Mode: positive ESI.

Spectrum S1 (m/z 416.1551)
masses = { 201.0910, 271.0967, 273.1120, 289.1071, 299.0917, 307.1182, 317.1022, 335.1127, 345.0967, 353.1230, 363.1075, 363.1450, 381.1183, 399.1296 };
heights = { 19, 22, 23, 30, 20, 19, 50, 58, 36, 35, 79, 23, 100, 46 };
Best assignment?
Ion formula C18H26NO10+; adduct and structure open. Confidence 1.00. Retention 180 s.
Peak assignments: 201.0910: C13H13O2+; 271.0967: C16H15O4+; 273.1120: C16H17O4+; 289.1071: C16H17O5+; 299.0917: C17H15O5+; 307.1182: C16H19O6+; 317.1022: C17H17O6+; 335.1127: C17H19O7+; 345.0967: C18H17O7+; 353.1230: C17H21O8+; 363.1075: C18H19O8+; 381.1183: C18H21O9+; 399.1296: C18H23O10+

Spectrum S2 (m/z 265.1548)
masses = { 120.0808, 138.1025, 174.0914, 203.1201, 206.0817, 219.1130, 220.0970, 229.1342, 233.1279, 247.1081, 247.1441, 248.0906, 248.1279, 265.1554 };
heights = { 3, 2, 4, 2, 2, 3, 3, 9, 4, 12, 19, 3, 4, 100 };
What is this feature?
Ion formula C14H21N2O3+; adduct and structure open. Confidence 0.99. Retention 183 s.
Peak assignments: 120.0808: C8H10N+; 174.0914: C11H12NO+; 206.0817: C11H12NO3+; 219.1130: C12H15N2O2+; 220.0970: C12H14NO3+; 229.1342: C14H17N2O+; 233.1279: C13H17N2O2+; 247.1441: C14H19N2O2+; 248.1279: C14H18NO3+; 265.1554: precursor

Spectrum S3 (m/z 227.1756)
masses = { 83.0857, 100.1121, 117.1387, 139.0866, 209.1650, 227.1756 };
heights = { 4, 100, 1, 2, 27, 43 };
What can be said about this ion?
Ion formula C12H23N2O2+; adduct and structure open. Confidence 1.00. Retention 183 s.
Peak assignments: 83.0857: C6H11+; 100.1121: C6H14N+; 209.1650: C12H21N2O+; 227.1756: precursor

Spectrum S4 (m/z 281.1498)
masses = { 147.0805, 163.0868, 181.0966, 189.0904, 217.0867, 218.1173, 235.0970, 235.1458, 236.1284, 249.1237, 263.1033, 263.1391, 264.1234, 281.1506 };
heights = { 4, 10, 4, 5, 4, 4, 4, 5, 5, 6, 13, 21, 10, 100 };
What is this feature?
Ion formula C14H21N2O4+; adduct and structure open. Confidence 0.91. Retention 187 s.
Peak assignments: 147.0805: C10H11O+; 163.0868: C9H11N2O+; 181.0966: C9H13N2O2+; 189.0904: C12H13O2+; 217.0867: C13H13O3+; 218.1173: C13H16NO2+; 235.0970: C13H15O4+; 236.1284: C13H18NO3+; 249.1237: C13H17N2O3+; 263.1391: C14H19N2O3+; 264.1234: C14H18NO4+; 281.1506: precursor

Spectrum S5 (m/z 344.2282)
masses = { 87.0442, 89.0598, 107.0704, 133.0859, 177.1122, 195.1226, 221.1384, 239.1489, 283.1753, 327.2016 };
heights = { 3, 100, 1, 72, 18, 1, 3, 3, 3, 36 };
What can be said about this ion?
Best structure, with high confidence: heptaethylene glycol, OCCOCCOCCOCCOCCOCCOCCO (C14H30O8, [M+NH4]+). Class: Organooxygen compounds. Confidence 0.96. Retention 197 s.
Peak assignments: 89.0598: C4H9O2+; 133.0859: C6H13O3+; 177.1122: C8H17O4+; 327.2016: C14H31O8+
Candidates for C14H30O8 [M+NH4]+, with the chance of each: heptaethylene glycol, OCCOCCOCCOCCOCCOCCOCCO (96%); other (4%)

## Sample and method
Source given for the study: environmental samples
MS platform: Q Exactive
Material: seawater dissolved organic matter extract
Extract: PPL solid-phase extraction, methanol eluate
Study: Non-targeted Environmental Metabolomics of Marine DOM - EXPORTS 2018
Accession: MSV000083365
